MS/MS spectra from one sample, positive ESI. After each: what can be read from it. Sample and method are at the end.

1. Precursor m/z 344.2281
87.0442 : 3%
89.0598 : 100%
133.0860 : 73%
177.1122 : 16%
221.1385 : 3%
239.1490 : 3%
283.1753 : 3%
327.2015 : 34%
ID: C14H30O8, seen as [M+NH4]+; assigned to heptaethylene glycol, OCCOCCOCCOCCOCCOCCOCCO. Class: Organooxygen compounds. Confidence 0.96. Eluted at 190 s.
Peak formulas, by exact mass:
  89.0598 = C4H9O2+ from *CCOCCO
  133.0860 = C6H13O3+ from *CCOCCOCCO
  177.1122 = C8H17O4+ from *CCOCCOCCOCCO
  327.2015 = C14H31O8+ loss of NH3
Structure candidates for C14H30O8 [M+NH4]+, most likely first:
  heptaethylene glycol, OCCOCCOCCOCCOCCOCCOCCO: 0.96
  something else: 0.04

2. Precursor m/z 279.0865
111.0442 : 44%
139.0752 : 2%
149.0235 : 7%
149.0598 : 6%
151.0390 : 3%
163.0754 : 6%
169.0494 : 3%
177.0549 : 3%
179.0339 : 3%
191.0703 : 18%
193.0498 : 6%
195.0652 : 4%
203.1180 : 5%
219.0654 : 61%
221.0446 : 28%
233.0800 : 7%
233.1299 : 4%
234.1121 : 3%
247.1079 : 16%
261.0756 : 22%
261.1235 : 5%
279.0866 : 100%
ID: Ion formula C14H15O6+; adduct and structure open. Confidence 1.00. Eluted at 192 s.
Peak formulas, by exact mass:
  111.0442 = C6H7O2+ loss of C8H8O4
  149.0235 = C8H5O3+ loss of C6H10O3
  149.0598 = C9H9O2+ loss of C5H6O4
  151.0390 = C8H7O3+ loss of C6H8O3
  163.0754 = C10H11O2+ loss of C4H4O4
  169.0494 = C8H9O4+ loss of C6H6O2
  177.0549 = C10H9O3+ loss of C4H6O3
  179.0339 = C9H7O4+ loss of C5H8O2
  191.0703 = C11H11O3+ loss of C3H4O3
  193.0498 = C10H9O4+ loss of C4H6O2
  195.0652 = C10H11O4+ loss of C4H4O2
  219.0654 = C12H11O4+ loss of C2H4O2
  221.0446 = C11H9O5+ loss of C3H6O
  261.0756 = C14H13O5+ loss of H2O
  279.0866 = C14H15O6+ precursor

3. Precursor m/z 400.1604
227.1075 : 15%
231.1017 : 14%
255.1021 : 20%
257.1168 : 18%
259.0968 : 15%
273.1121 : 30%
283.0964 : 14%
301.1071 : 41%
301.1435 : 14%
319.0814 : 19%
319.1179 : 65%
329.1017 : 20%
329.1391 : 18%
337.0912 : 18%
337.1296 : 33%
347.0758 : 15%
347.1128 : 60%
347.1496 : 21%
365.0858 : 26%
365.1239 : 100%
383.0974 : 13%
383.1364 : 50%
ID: C18H26NO9+; most likely C18H22O9 as [M+NH4]+. No structure assigned. Confidence 0.97. Eluted at 192 s.
Peak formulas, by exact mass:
  227.1075 = C15H15O2+ loss of C3H11NO7
  231.1017 = C14H15O3+ loss of C4H11NO6
  255.1021 = C16H15O3+ loss of C2H11NO6
  257.1168 = C16H17O3+ loss of C2H9NO6
  259.0968 = C15H15O4+ loss of C3H11NO5
  273.1121 = C16H17O4+ loss of C2H9NO5
  283.0964 = C17H15O4+ loss of CH11NO5
  301.1071 = C17H17O5+ loss of CH9NO4
  319.0814 = C16H15O7+ loss of C2H11NO2
  319.1179 = C17H19O6+ loss of CH7NO3
  329.1017 = C18H17O6+ loss of H9NO3
  337.0912 = C16H17O8+ loss of C2H9NO
  347.1128 = C18H19O7+ loss of 2 H2O + NH3
  365.1239 = C18H21O8+ loss of H2O + NH3

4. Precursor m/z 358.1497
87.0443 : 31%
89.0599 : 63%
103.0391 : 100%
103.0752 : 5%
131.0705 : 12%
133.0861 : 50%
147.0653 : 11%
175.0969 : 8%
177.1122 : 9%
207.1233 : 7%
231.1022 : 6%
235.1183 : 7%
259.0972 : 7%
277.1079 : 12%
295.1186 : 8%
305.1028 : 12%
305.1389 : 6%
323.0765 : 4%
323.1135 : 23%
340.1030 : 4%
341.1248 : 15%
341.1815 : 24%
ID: C16H24NO8+; most likely C16H20O8 as [M+NH4]+. No structure assigned. Confidence 0.99. Eluted at 193 s.
Peak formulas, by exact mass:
  87.0443 = C4H7O2+
  89.0599 = C4H9O2+
  103.0391 = C4H7O3+
  103.0752 = C5H11O2+
  131.0705 = C6H11O3+
  133.0861 = C6H13O3+
  147.0653 = C6H11O4+
  175.0969 = C8H15O4+ loss of C8H9NO4
  177.1122 = C8H17O4+ loss of C8H7NO4
  207.1233 = C9H19O5+ loss of C7H5NO3
  231.1022 = C14H15O3+ loss of C2H9NO5
  235.1183 = C10H19O6+ loss of C6H5NO2
  259.0972 = C15H15O4+ loss of CH9NO4
  277.1079 = C15H17O5+ loss of CH7NO3
  295.1186 = C15H19O6+ loss of CH5NO2
  305.1028 = C16H17O6+ loss of 2 H2O + NH3
  323.1135 = C16H19O7+ loss of H2O + NH3

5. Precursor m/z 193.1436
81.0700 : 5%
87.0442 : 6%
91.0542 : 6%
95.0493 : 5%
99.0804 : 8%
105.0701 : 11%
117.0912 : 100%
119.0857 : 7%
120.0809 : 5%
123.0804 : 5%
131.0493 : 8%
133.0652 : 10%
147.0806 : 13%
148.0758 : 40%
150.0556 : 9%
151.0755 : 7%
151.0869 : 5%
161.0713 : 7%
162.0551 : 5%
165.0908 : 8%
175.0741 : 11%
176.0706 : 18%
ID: C9H21O4+; most likely C9H20O4 as [M+H]+. No structure assigned. Class: Organooxygen compounds. Confidence 0.93. Eluted at 194 s.
Peak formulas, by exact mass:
  81.0700 = C6H9+ loss of C3H12O4
  87.0442 = C4H7O2+ loss of C5H14O2
  91.0542 = C7H7+ loss of C2H14O4
  95.0493 = C6H7O+ loss of C3H14O3
  99.0804 = C6H11O+ loss of C3H10O3
  105.0701 = C8H9+ loss of CH12O4
  117.0912 = C6H13O2+ loss of C3H8O2
  123.0804 = C8H11O+ loss of CH10O3

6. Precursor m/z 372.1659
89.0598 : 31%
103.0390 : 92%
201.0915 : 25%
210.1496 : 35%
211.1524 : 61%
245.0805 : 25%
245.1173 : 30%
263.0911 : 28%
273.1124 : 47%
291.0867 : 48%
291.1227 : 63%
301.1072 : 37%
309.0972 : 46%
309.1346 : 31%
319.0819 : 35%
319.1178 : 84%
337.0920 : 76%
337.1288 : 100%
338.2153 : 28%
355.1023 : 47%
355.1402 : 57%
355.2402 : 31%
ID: Ion formula C17H26NO8+; adduct and structure open. Confidence 1.00. Eluted at 194 s.
Peak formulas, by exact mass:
  89.0598 = C4H9O2+
  103.0390 = C4H7O3+
  201.0915 = C13H13O2+ loss of C4H13NO6
  210.1496 = C12H20NO2+ loss of C5H6O6
  245.0805 = C14H13O4+ loss of C3H13NO4
  245.1173 = C15H17O3+ loss of C2H9NO5
  263.0911 = C14H15O5+ loss of C3H11NO3
  273.1124 = C16H17O4+ loss of CH9NO4
  291.0867 = C15H15O6+ loss of C2H11NO2
  291.1227 = C16H19O5+ loss of CH7NO3
  301.1072 = C17H17O5+ loss of H9NO3
  309.0972 = C15H17O7+ loss of C2H9NO
  319.1178 = C17H19O6+ loss of 2 H2O + NH3
  337.1288 = C17H21O7+ loss of H2O + NH3

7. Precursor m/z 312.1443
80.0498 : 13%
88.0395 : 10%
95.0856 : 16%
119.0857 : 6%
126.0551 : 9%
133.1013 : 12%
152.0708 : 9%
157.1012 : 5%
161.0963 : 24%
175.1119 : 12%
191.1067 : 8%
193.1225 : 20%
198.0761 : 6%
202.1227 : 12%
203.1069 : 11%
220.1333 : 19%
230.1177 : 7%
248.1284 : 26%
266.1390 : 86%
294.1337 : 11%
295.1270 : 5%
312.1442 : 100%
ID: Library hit: 3-Pyrrolidineacetic acid, 2-carboxy-4-[(1Z,3E,5R)-5-carboxy-1-methyl-1,3-hexadien-1-yl]-, (2S,3S,4S)-; C15H21NO6; [M+H]+; CC(=CC=CC(C)C(=O)O)C1CNC(C(=O)O)C1CC(=O)O. Compound class: Carboxylic acids and derivatives. Eluted at 195 s.
Peak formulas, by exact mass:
  80.0498 = C5H6N+
  88.0395 = C3H6NO2+
  95.0856 = C7H11+
  119.0857 = C9H11+ loss of C6H11NO6
  126.0551 = C6H8NO2+ loss of C9H14O4
  133.1013 = C10H13+ loss of C5H9NO6
  152.0708 = C8H10NO2+ loss of C7H12O4
  157.1012 = C12H13+ loss of C3H9NO6
  161.0963 = C11H13O+ loss of C4H9NO5
  175.1119 = C12H15O+ loss of C3H7NO5
  191.1067 = C12H15O2+ loss of C3H7NO4
  193.1225 = C12H17O2+ loss of C3H5NO4
  198.0761 = C9H12NO4+ loss of C6H10O2
  202.1227 = C13H16NO+ loss of C2H6O5
  203.1069 = C13H15O2+ loss of C2H7NO4
  220.1333 = C13H18NO2+ loss of C2H4O4
  230.1177 = C14H16NO2+ loss of CH6O4
  248.1284 = C14H18NO3+ loss of CH2O2 + H2O
  266.1390 = C14H20NO4+ loss of CH2O2
  294.1337 = C15H20NO5+ loss of H2O
  312.1442 = C15H22NO6+ precursor

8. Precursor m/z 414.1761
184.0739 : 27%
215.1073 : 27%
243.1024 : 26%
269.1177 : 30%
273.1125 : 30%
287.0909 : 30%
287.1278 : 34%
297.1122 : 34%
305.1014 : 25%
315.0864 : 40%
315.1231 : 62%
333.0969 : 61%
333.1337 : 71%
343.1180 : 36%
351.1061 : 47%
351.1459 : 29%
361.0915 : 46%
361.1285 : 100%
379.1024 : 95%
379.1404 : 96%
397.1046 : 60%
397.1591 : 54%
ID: C19H28NO9+; most likely C19H24O9 as [M+NH4]+. No structure assigned. Confidence 0.96. Eluted at 197 s.
Peak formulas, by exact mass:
  184.0739 = C9H12O4+•
  215.1073 = C14H15O2+ loss of C5H13NO7
  269.1177 = C17H17O3+ loss of C2H11NO6
  273.1125 = C16H17O4+ loss of C3H11NO5
  287.0909 = C16H15O5+ loss of C3H13NO4
  287.1278 = C17H19O4+ loss of C2H9NO5
  297.1122 = C18H17O4+ loss of CH11NO5
  305.1014 = C16H17O6+ loss of C3H11NO3
  315.0864 = C17H15O6+ loss of C2H13NO3
  315.1231 = C18H19O5+ loss of CH9NO4
  333.0969 = C17H17O7+ loss of C2H11NO2
  333.1337 = C18H21O6+ loss of CH7NO3
  343.1180 = C19H19O6+ loss of H9NO3
  361.1285 = C19H21O7+ loss of 2 H2O + NH3

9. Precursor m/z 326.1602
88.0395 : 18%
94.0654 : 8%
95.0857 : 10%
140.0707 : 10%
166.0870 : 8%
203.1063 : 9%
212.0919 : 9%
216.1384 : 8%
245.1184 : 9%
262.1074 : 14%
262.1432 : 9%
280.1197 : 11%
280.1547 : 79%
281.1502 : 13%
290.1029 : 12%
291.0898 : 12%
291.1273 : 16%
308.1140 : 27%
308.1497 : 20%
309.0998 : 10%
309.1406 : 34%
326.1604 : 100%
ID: C16H24NO6+; most likely C16H23NO6 as [M+H]+. No structure assigned. Confidence 0.94. Eluted at 197 s.
Peak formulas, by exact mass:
  88.0395 = C3H6NO2+
  94.0654 = C6H8N+
  95.0857 = C7H11+
  140.0707 = C7H10NO2+ loss of C9H14O4
  166.0870 = C9H12NO2+ loss of C7H12O4
  203.1063 = C13H15O2+ loss of C3H9NO4
  212.0919 = C10H14NO4+ loss of C6H10O2
  216.1384 = C14H18NO+ loss of C2H6O5
  245.1184 = C15H17O3+ loss of CH7NO3
  262.1074 = C14H16NO4+ loss of C2H8O2
  262.1432 = C15H20NO3+ loss of CH2O2 + H2O
  280.1547 = C15H22NO4+ loss of CH2O2
  308.1497 = C16H22NO5+ loss of H2O
  326.1604 = C16H24NO6+ precursor

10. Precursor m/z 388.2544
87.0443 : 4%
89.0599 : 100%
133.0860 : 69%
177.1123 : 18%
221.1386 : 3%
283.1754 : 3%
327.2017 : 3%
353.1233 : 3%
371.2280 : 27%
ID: C16H34O9, seen as [M+NH4]+; assigned to Octaethylene glycol, OCCOCCOCCOCCOCCOCCOCCOCCO. Class: Organooxygen compounds. Confidence 0.91. Eluted at 198 s.
Peak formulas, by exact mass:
  87.0443 = C4H7O2+
  89.0599 = C4H9O2+ from *CCOCCO
  133.0860 = C6H13O3+ from *CCOCCOCCO
  177.1123 = C8H17O4+ from *CCOCCOCCOCCO
  371.2280 = C16H35O9+ loss of NH3
Structure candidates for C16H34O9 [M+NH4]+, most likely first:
  Octaethylene glycol, OCCOCCOCCOCCOCCOCCOCCOCCO: 0.91
  something else: 0.09

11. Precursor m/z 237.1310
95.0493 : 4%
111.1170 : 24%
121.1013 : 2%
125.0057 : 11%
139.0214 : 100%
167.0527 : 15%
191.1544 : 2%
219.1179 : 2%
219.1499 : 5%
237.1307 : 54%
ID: Ion formula C14H21OS+; adduct and structure open. Confidence 1.00. Eluted at 199 s.
Peak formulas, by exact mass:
  95.0493 = C6H7O+ loss of C8H14S
  111.1170 = C8H15+ loss of C6H6OS
  125.0057 = C6H5OS+ loss of C8H16
  139.0214 = C7H7OS+ loss of C7H14
  167.0527 = C9H11OS+ loss of C5H10
  237.1307 = C14H21OS+ precursor

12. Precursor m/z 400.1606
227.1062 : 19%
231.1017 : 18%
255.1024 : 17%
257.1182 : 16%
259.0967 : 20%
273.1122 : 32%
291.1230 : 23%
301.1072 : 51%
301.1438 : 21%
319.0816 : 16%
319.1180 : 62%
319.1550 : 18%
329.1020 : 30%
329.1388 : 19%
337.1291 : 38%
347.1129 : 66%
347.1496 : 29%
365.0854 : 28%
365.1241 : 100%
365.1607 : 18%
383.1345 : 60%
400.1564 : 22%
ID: C18H26NO9+; most likely C18H22O9 as [M+NH4]+. No structure assigned. Confidence 0.98. Eluted at 199 s.
Peak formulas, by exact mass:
  227.1062 = C15H15O2+ loss of C3H11NO7
  231.1017 = C14H15O3+ loss of C4H11NO6
  255.1024 = C16H15O3+ loss of C2H11NO6
  257.1182 = C16H17O3+ loss of C2H9NO6
  259.0967 = C15H15O4+ loss of C3H11NO5
  273.1122 = C16H17O4+ loss of C2H9NO5
  291.1230 = C16H19O5+ loss of C2H7NO4
  301.1072 = C17H17O5+ loss of CH9NO4
  319.0816 = C16H15O7+ loss of C2H11NO2
  319.1180 = C17H19O6+ loss of CH7NO3
  329.1020 = C18H17O6+ loss of H9NO3
  337.1291 = C17H21O7+ loss of CH5NO2
  347.1129 = C18H19O7+ loss of 2 H2O + NH3
  365.1241 = C18H21O8+ loss of H2O + NH3
  383.1345 = C18H23O9+ loss of NH3
  400.1564 = C18H26NO9+ precursor

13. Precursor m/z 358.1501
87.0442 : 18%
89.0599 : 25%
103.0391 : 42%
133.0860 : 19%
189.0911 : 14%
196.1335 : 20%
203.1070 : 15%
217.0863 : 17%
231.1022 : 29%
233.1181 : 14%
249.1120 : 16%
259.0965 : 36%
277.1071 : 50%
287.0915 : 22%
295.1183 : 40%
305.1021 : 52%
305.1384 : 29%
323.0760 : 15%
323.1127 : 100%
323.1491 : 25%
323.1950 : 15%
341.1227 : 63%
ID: Ion formula C16H24NO8+; adduct and structure open. Confidence 1.00. Eluted at 199 s.
Peak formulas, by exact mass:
  87.0442 = C4H7O2+
  89.0599 = C4H9O2+
  103.0391 = C4H7O3+
  133.0860 = C6H13O3+
  189.0911 = C12H13O2+ loss of C4H11NO6
  196.1335 = C11H18NO2+ loss of C5H6O6
  203.1070 = C13H15O2+ loss of C3H9NO6
  217.0863 = C13H13O3+ loss of C3H11NO5
  231.1022 = C14H15O3+ loss of C2H9NO5
  233.1181 = C14H17O3+ loss of C2H7NO5
  249.1120 = C14H17O4+ loss of C2H7NO4
  259.0965 = C15H15O4+ loss of CH9NO4
  277.1071 = C15H17O5+ loss of CH7NO3
  287.0915 = C16H15O5+ loss of H9NO3
  295.1183 = C15H19O6+ loss of CH5NO2
  305.1021 = C16H17O6+ loss of 2 H2O + NH3
  323.1127 = C16H19O7+ loss of H2O + NH3
  341.1227 = C16H21O8+ loss of NH3

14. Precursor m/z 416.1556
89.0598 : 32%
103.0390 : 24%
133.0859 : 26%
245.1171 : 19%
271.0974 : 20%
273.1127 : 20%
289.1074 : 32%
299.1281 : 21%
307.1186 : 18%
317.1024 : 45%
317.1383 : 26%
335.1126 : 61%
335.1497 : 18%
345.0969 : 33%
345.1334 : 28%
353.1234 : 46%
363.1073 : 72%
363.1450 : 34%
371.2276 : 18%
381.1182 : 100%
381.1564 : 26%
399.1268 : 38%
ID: C18H26NO10+; most likely C18H22O10 as [M+NH4]+. No structure assigned. Confidence 0.98. Eluted at 200 s.
Peak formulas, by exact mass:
  89.0598 = C4H9O2+
  103.0390 = C4H7O3+
  133.0859 = C6H13O3+
  245.1171 = C15H17O3+ loss of C3H9NO7
  271.0974 = C16H15O4+ loss of C2H11NO6
  273.1127 = C16H17O4+ loss of C2H9NO6
  289.1074 = C16H17O5+ loss of C2H9NO5
  307.1186 = C16H19O6+ loss of C2H7NO4
  317.1024 = C17H17O6+ loss of CH9NO4
  335.1126 = C17H19O7+ loss of CH7NO3
  345.0969 = C18H17O7+ loss of H9NO3
  353.1234 = C17H21O8+ loss of CH5NO2
  363.1073 = C18H19O8+ loss of 2 H2O + NH3
  381.1182 = C18H21O9+ loss of H2O + NH3

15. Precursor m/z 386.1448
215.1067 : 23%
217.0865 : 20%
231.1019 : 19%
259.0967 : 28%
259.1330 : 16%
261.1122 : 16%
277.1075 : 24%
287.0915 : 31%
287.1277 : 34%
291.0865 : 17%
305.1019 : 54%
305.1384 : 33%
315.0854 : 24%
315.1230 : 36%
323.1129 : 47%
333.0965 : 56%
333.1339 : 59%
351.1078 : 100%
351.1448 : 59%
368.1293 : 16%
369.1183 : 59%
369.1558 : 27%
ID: C17H24NO9+; most likely C17H20O9 as [M+NH4]+. No structure assigned. Confidence 0.95. Eluted at 202 s.
Peak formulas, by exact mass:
  215.1067 = C14H15O2+ loss of C3H9NO7
  217.0865 = C13H13O3+ loss of C4H11NO6
  231.1019 = C14H15O3+ loss of C3H9NO6
  259.0967 = C15H15O4+ loss of C2H9NO5
  259.1330 = C16H19O3+ loss of CH5NO6
  261.1122 = C15H17O4+ loss of C2H7NO5
  277.1075 = C15H17O5+ loss of C2H7NO4
  287.0915 = C16H15O5+ loss of CH9NO4
  291.0865 = C15H15O6+ loss of C2H9NO3
  305.1019 = C16H17O6+ loss of CH7NO3
  323.1129 = C16H19O7+ loss of CH5NO2
  333.0965 = C17H17O7+ loss of 2 H2O + NH3
  351.1078 = C17H19O8+ loss of H2O + NH3
  369.1183 = C17H21O9+ loss of NH3

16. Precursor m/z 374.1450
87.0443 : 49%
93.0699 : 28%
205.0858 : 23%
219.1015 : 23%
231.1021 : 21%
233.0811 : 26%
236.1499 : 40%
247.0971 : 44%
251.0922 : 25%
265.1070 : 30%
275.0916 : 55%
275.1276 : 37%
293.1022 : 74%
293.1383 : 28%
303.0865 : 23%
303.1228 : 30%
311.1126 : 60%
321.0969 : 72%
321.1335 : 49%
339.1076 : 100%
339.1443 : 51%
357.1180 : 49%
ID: Ion formula C16H24NO9+; adduct and structure open. Confidence 1.00. Eluted at 202 s.
Peak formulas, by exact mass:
  87.0443 = C4H7O2+
  93.0699 = C7H9+
  205.0858 = C12H13O3+ loss of C4H11NO6
  219.1015 = C13H15O3+ loss of C3H9NO6
  231.1021 = C14H15O3+ loss of C2H9NO6
  233.0811 = C13H13O4+ loss of C3H11NO5
  247.0971 = C14H15O4+ loss of C2H9NO5
  251.0922 = C13H15O5+ loss of C3H9NO4
  265.1070 = C14H17O5+ loss of C2H7NO4
  275.0916 = C15H15O5+ loss of CH9NO4
  293.1022 = C15H17O6+ loss of CH7NO3
  303.0865 = C16H15O6+ loss of H9NO3
  311.1126 = C15H19O7+ loss of CH5NO2
  321.0969 = C16H17O7+ loss of 2 H2O + NH3
  339.1076 = C16H19O8+ loss of H2O + NH3
  357.1180 = C16H21O9+ loss of NH3

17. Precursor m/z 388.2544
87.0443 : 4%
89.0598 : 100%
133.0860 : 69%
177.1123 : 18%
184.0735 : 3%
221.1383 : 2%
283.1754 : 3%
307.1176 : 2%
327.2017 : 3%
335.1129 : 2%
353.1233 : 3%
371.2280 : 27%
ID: C16H34O9, seen as [M+NH4]+; assigned to Octaethylene glycol, OCCOCCOCCOCCOCCOCCOCCOCCO. Class: Organooxygen compounds. Confidence 0.90. Eluted at 204 s.
Peak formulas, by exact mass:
  87.0443 = C4H7O2+
  89.0598 = C4H9O2+ from *CCOCCO
  133.0860 = C6H13O3+ from *CCOCCOCCO
  177.1123 = C8H17O4+ from *CCOCCOCCOCCO
  371.2280 = C16H35O9+ loss of NH3
Structure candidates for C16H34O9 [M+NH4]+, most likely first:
  Octaethylene glycol, OCCOCCOCCOCCOCCOCCOCCOCCO: 0.90
  something else: 0.10

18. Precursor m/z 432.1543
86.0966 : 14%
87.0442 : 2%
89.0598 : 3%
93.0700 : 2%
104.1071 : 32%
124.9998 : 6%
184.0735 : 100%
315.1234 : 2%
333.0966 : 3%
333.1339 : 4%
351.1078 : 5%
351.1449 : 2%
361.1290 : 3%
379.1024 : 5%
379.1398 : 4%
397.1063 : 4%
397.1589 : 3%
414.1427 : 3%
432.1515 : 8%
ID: Ion C17H19FN9O4+; neutral C17H18FN9O4, RDBE 13; structure open. Eluted at 204 s.
Peak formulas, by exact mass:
  86.0966 = C5H12N+
  104.1071 = C5H14NO+
  432.1515 = C17H19FN9O4+ precursor

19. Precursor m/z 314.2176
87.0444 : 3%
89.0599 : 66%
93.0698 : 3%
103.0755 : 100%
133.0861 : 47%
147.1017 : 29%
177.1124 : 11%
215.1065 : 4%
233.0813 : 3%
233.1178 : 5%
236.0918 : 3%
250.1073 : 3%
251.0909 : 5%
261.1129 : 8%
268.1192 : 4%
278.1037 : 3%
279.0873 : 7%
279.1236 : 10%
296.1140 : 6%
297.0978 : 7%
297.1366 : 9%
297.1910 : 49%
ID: C13H32NO7+; most likely C13H28O7 as [M+NH4]+. No structure assigned. Confidence 1.00. Eluted at 205 s.
Peak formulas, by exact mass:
  89.0599 = C4H9O2+
  103.0755 = C5H11O2+
  133.0861 = C6H13O3+ loss of C7H19NO4
  147.1017 = C7H15O3+ loss of C6H17NO4
  297.1910 = C13H29O7+ loss of NH3
Structure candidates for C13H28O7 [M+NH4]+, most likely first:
  hexaethylene glycol monomethyl ether, COCCOCCOCCOCCOCCOCCO: 0.46
  something else: 0.54

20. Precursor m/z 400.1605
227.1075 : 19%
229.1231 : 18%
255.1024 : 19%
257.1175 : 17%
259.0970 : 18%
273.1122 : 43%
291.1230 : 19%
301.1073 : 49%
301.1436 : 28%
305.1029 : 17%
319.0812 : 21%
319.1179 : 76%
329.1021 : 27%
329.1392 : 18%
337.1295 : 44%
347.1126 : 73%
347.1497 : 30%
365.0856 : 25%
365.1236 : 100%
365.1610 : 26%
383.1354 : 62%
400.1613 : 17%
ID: C18H26NO9+; most likely C18H22O9 as [M+NH4]+. No structure assigned. Confidence 0.97. Eluted at 205 s.
Peak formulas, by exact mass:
  227.1075 = C15H15O2+ loss of C3H11NO7
  229.1231 = C15H17O2+ loss of C3H9NO7
  255.1024 = C16H15O3+ loss of C2H11NO6
  257.1175 = C16H17O3+ loss of C2H9NO6
  259.0970 = C15H15O4+ loss of C3H11NO5
  273.1122 = C16H17O4+ loss of C2H9NO5
  291.1230 = C16H19O5+ loss of C2H7NO4
  301.1073 = C17H17O5+ loss of CH9NO4
  305.1029 = C16H17O6+ loss of C2H9NO3
  319.0812 = C16H15O7+ loss of C2H11NO2
  319.1179 = C17H19O6+ loss of CH7NO3
  329.1021 = C18H17O6+ loss of H9NO3
  337.1295 = C17H21O7+ loss of CH5NO2
  347.1126 = C18H19O7+ loss of 2 H2O + NH3
  365.1236 = C18H21O8+ loss of H2O + NH3
  400.1613 = C18H26NO9+ precursor

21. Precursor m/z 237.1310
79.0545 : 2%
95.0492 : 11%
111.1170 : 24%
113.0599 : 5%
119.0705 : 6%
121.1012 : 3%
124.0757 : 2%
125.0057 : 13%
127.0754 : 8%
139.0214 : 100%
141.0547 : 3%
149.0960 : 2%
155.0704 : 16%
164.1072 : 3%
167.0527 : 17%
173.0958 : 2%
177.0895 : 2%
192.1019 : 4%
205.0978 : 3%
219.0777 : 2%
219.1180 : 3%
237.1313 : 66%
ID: Ion formula C14H21OS+; adduct and structure open. Confidence 1.00. Eluted at 207 s.
Peak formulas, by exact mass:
  95.0492 = C6H7O+ loss of C8H14S
  111.1170 = C8H15+ loss of C6H6OS
  125.0057 = C6H5OS+ loss of C8H16
  139.0214 = C7H7OS+ loss of C7H14
  167.0527 = C9H11OS+ loss of C5H10
  237.1313 = C14H21OS+ precursor

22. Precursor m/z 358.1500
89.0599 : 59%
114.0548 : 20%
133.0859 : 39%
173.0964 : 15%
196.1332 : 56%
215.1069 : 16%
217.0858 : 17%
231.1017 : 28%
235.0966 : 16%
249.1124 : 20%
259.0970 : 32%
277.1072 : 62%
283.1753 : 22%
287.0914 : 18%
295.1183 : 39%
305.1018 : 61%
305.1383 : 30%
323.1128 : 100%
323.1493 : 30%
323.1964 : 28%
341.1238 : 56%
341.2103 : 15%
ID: Ion formula C16H24NO8+; adduct and structure open. Confidence 1.00. Eluted at 208 s.
Peak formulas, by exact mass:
  89.0599 = C4H9O2+
  133.0859 = C6H13O3+
  173.0964 = C12H13O+ loss of C4H11NO7
  196.1332 = C11H18NO2+ loss of C5H6O6
  215.1069 = C14H15O2+ loss of C2H9NO6
  217.0858 = C13H13O3+ loss of C3H11NO5
  231.1017 = C14H15O3+ loss of C2H9NO5
  235.0966 = C13H15O4+ loss of C3H9NO4
  249.1124 = C14H17O4+ loss of C2H7NO4
  259.0970 = C15H15O4+ loss of CH9NO4
  277.1072 = C15H17O5+ loss of CH7NO3
  287.0914 = C16H15O5+ loss of H9NO3
  295.1183 = C15H19O6+ loss of CH5NO2
  305.1018 = C16H17O6+ loss of 2 H2O + NH3
  323.1128 = C16H19O7+ loss of H2O + NH3
  341.1238 = C16H21O8+ loss of NH3

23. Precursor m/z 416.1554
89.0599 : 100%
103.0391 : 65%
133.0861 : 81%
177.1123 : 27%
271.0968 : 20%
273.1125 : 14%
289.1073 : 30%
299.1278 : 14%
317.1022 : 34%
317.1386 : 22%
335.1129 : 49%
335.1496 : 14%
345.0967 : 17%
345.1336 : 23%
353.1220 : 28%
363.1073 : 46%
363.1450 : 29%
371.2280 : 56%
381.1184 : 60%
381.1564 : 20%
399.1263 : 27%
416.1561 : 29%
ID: C18H26NO10+; most likely C18H22O10 as [M+NH4]+. No structure assigned. Confidence 0.98. Eluted at 209 s.
Peak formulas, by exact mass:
  89.0599 = C4H9O2+
  103.0391 = C4H7O3+
  133.0861 = C6H13O3+
  177.1123 = C8H17O4+
  271.0968 = C16H15O4+ loss of C2H11NO6
  273.1125 = C16H17O4+ loss of C2H9NO6
  289.1073 = C16H17O5+ loss of C2H9NO5
  317.1022 = C17H17O6+ loss of CH9NO4
  335.1129 = C17H19O7+ loss of CH7NO3
  345.0967 = C18H17O7+ loss of H9NO3
  363.1073 = C18H19O8+ loss of 2 H2O + NH3
  381.1184 = C18H21O9+ loss of H2O + NH3
  416.1561 = C18H26NO10+ precursor

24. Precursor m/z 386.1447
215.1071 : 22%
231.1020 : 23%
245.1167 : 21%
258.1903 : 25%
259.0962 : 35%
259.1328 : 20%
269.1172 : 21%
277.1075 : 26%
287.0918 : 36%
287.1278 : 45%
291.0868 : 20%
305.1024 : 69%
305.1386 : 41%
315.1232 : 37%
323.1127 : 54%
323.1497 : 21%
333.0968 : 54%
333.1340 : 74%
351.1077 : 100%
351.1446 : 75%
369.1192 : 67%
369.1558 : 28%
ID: C17H24NO9+; most likely C17H20O9 as [M+NH4]+. No structure assigned. Confidence 0.95. Eluted at 209 s.
Peak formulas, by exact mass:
  215.1071 = C14H15O2+ loss of C3H9NO7
  231.1020 = C14H15O3+ loss of C3H9NO6
  245.1167 = C15H17O3+ loss of C2H7NO6
  259.0962 = C15H15O4+ loss of C2H9NO5
  259.1328 = C16H19O3+ loss of CH5NO6
  277.1075 = C15H17O5+ loss of C2H7NO4
  287.0918 = C16H15O5+ loss of CH9NO4
  291.0868 = C15H15O6+ loss of C2H9NO3
  305.1024 = C16H17O6+ loss of CH7NO3
  323.1127 = C16H19O7+ loss of CH5NO2
  333.0968 = C17H17O7+ loss of 2 H2O + NH3
  351.1077 = C17H19O8+ loss of H2O + NH3
  369.1192 = C17H21O9+ loss of NH3

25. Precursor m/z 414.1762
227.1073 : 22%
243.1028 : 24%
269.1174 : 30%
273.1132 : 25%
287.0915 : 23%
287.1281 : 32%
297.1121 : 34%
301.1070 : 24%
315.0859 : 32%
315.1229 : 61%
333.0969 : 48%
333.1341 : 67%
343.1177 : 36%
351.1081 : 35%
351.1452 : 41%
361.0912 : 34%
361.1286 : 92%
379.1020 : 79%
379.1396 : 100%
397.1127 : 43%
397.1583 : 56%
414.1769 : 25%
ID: C19H28NO9+; most likely C19H24O9 as [M+NH4]+. No structure assigned. Confidence 0.99. Eluted at 209 s.
Peak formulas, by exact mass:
  227.1073 = C15H15O2+ loss of C4H13NO7
  269.1174 = C17H17O3+ loss of C2H11NO6
  273.1132 = C16H17O4+ loss of C3H11NO5
  287.0915 = C16H15O5+ loss of C3H13NO4
  287.1281 = C17H19O4+ loss of C2H9NO5
  297.1121 = C18H17O4+ loss of CH11NO5
  301.1070 = C17H17O5+ loss of C2H11NO4
  315.0859 = C17H15O6+ loss of C2H13NO3
  315.1229 = C18H19O5+ loss of CH9NO4
  333.0969 = C17H17O7+ loss of C2H11NO2
  333.1341 = C18H21O6+ loss of CH7NO3
  343.1177 = C19H19O6+ loss of H9NO3
  351.1081 = C17H19O8+ loss of C2H9NO
  361.1286 = C19H21O7+ loss of 2 H2O + NH3
  379.1396 = C19H23O8+ loss of H2O + NH3
  414.1769 = C19H28NO9+ precursor

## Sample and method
Source given for the study: Ocean Environmental Samples
Mass spectrometer: Q Exactive
Method: Q Exactive
Data set: 220420 EcoHABMBARI0421 EnvMetabOrbi
